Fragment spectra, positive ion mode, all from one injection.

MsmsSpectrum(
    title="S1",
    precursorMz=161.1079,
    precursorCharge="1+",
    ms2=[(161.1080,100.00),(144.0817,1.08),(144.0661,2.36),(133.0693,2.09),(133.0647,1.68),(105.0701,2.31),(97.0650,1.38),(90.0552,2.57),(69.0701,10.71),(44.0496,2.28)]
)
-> C10H13N2+; most likely C10H12N2 as [M+H]+. No structure assigned. (p = 0.93). CE 20.
Chance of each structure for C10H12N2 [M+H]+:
  tolazoline, c1ccc(CC2=NCCN2)cc1 (16%)
  Tryptamine, NCCc1c[nH]c2ccccc12 (3%)
  something else (81%)

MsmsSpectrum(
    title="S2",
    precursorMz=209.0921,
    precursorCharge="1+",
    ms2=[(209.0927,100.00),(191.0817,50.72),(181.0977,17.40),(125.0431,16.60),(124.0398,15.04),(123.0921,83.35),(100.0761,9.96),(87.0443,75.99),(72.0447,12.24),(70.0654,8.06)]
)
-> The ion is C10H13N2O3+. (p = 0.91). CE 30.

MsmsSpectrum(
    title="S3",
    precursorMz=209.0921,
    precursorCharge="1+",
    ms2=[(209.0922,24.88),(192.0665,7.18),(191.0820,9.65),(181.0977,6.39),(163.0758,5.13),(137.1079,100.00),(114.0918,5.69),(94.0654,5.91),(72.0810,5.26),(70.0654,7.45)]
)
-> Best ion formula, uncertain: C10H13N2O3+. (p = 0.88). CE 30.

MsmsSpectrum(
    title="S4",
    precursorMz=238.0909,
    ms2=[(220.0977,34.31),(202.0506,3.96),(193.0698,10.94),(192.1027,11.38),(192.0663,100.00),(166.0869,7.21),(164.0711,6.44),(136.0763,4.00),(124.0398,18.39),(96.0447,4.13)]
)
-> Unassigned. CE 30.

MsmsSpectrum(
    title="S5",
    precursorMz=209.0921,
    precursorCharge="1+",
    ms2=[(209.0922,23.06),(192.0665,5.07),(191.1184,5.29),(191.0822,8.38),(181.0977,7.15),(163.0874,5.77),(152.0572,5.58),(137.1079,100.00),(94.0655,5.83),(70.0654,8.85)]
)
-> Best ion formula, uncertain: C10H13N2O3+. (p = 0.87). CE 30.

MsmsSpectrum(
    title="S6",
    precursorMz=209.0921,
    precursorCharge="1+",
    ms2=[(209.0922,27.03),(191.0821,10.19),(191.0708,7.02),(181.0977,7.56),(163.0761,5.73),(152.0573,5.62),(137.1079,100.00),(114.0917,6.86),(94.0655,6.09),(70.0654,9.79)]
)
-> The ion is C10H13N2O3+. (p = 0.91). CE 30.

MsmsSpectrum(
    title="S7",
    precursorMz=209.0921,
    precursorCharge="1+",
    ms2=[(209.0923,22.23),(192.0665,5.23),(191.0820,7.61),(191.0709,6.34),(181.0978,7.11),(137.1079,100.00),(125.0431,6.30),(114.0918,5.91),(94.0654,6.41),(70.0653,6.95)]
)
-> Best ion formula, uncertain: C10H13N2O3+. (p = 0.88). CE 30.

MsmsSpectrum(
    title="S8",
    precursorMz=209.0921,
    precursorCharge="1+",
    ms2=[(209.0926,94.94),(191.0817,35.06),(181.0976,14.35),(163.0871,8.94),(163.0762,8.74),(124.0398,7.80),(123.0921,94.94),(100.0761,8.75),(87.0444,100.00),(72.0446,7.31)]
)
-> The ion is C10H13N2O3+. (p = 0.91). CE 30.

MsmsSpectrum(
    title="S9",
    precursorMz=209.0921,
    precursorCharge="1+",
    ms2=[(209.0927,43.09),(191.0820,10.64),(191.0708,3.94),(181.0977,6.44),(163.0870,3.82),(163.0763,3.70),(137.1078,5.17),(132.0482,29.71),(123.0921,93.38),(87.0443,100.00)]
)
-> The ion is C10H13N2O3+. (p = 0.91). CE 30.

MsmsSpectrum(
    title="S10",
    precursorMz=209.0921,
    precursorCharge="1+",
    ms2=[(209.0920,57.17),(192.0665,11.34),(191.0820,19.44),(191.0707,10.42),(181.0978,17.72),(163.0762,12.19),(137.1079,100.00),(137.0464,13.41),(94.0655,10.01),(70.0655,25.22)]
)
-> The ion is C10H13N2O3+. (p = 0.92). CE 30.

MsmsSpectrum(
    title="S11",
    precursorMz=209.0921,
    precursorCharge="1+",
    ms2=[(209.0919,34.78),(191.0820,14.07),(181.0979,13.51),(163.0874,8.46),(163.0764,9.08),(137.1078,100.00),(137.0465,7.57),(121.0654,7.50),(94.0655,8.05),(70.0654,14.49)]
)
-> The ion is C10H13N2O3+. (p = 0.92). CE 30.

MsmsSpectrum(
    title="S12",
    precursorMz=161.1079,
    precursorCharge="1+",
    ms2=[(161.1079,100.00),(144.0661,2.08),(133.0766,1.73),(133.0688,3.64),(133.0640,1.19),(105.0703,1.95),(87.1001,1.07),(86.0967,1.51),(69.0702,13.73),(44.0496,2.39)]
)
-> The ion is C10H13N2+. (p = 0.98). CE 20.

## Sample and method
MS platform: Thermo Orbitrap Exploris 480
Study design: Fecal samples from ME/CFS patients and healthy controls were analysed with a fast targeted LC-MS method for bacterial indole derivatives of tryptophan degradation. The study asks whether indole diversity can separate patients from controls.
Clinical group: ME/CFS patient
Material: feces
Extract: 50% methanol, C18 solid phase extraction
Run details: sample source: Fecal sample; chromatography: Reversed phase; CORTECS UPLC T3 (50 x 2.1mm, 1.6um)
Title: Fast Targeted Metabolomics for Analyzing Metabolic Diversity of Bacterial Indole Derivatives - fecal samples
